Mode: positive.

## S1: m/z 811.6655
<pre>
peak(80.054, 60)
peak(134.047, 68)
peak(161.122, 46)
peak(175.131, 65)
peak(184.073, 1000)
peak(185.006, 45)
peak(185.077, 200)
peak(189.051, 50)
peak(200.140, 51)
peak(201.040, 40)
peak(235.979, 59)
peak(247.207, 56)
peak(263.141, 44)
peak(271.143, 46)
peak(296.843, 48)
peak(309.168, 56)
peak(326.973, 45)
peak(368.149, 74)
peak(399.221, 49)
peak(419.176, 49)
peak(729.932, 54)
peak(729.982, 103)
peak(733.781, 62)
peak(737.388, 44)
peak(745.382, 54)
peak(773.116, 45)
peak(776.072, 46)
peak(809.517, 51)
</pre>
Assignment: SM 42:3;O2, C47H91N2O6P, [M+H]+; sphingomyelin by its class-specific fragments. Only the total of carbons and double bonds is known. Retention 478 s.
Peaks:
184.073 = C5H15NO4P+
247.207 = C17H27O+
263.141 = C12H24O4P+
271.143 = C9H24N2O5P+

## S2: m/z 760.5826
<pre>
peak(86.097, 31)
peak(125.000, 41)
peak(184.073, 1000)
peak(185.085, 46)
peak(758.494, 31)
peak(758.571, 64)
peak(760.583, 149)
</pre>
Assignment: Fragments are those of a phosphatidylcholine. Mass fits PC 34:1, C42H82NO8P, as [M+H]+. Retention 596 s.
Peaks:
125.000 = C2H6O4P+
184.073 = C5H15NO4P+
760.583 = C42H83NO8P+ precursor

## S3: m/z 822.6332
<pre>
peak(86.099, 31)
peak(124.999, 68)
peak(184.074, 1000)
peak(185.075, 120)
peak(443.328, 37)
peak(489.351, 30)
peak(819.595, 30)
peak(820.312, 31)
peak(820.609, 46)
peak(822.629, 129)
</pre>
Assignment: Lipid: PC O-40:5 (C48H88NO7P, [M+H]+). Retention 681 s.
Peaks:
124.999 = C2H6O4P+
184.074 = C5H15NO4P+
822.629 = C48H89NO7P+ precursor

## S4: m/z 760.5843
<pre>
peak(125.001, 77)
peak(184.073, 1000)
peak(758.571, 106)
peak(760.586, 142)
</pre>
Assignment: Lipid: PC 34:1 (C42H82NO8P, [M+H]+). Retention 687 s.
Peaks:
125.001 = C2H6O4P+
184.073 = C5H15NO4P+
760.586 = C42H83NO8P+ precursor

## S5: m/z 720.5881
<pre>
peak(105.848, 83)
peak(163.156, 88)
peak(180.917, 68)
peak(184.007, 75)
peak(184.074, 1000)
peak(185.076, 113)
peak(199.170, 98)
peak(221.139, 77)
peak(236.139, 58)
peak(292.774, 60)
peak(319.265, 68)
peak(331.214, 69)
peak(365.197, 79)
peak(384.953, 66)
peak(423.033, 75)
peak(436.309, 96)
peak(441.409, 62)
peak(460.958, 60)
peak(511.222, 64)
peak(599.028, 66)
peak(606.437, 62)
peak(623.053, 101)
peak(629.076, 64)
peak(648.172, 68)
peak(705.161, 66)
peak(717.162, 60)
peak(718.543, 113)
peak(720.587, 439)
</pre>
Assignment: ether phosphatidylcholine; PC O-32:0; C40H82NO7P; [M+H]+. Retention 680 s.
Peaks:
184.074 = C5H15NO4P+
199.170 = C12H23O2+
319.265 = C21H35O2+
720.587 = C40H83NO7P+ precursor

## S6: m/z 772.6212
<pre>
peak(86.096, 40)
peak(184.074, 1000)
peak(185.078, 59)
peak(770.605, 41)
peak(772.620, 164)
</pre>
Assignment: Level 3: PC O-36:2 | C44H86NO7P | [M+H]+. Retention 672 s.
Peaks:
86.096 = C5H12N+
184.074 = C5H15NO4P+
772.620 = C44H87NO7P+ precursor

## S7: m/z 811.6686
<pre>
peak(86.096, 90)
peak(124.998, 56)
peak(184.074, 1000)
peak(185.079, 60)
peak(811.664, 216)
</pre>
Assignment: SM 42:3;O2, C47H91N2O6P, [M+H]+; sphingomyelin by its class-specific fragments. Retention 530 s.
Peaks:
86.096 = C5H12N+
124.998 = C4HN2O3+
184.074 = C5H15NO4P+
811.664 = C47H92N2O6P+ precursor

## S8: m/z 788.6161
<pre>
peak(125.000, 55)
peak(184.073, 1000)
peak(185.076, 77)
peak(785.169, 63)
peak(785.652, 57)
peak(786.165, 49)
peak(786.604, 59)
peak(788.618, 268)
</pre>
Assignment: Fragments are those of a phosphatidylcholine. Mass fits PC 36:1, C44H86NO8P, as [M+H]+. Retention 711 s.
Peaks:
125.000 = C2H6O4P+
184.073 = C5H15NO4P+
788.618 = C44H87NO8P+ precursor

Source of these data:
Acquired on: maXis 4G
Run type: blank
Project: Nobel twin study blood plasma
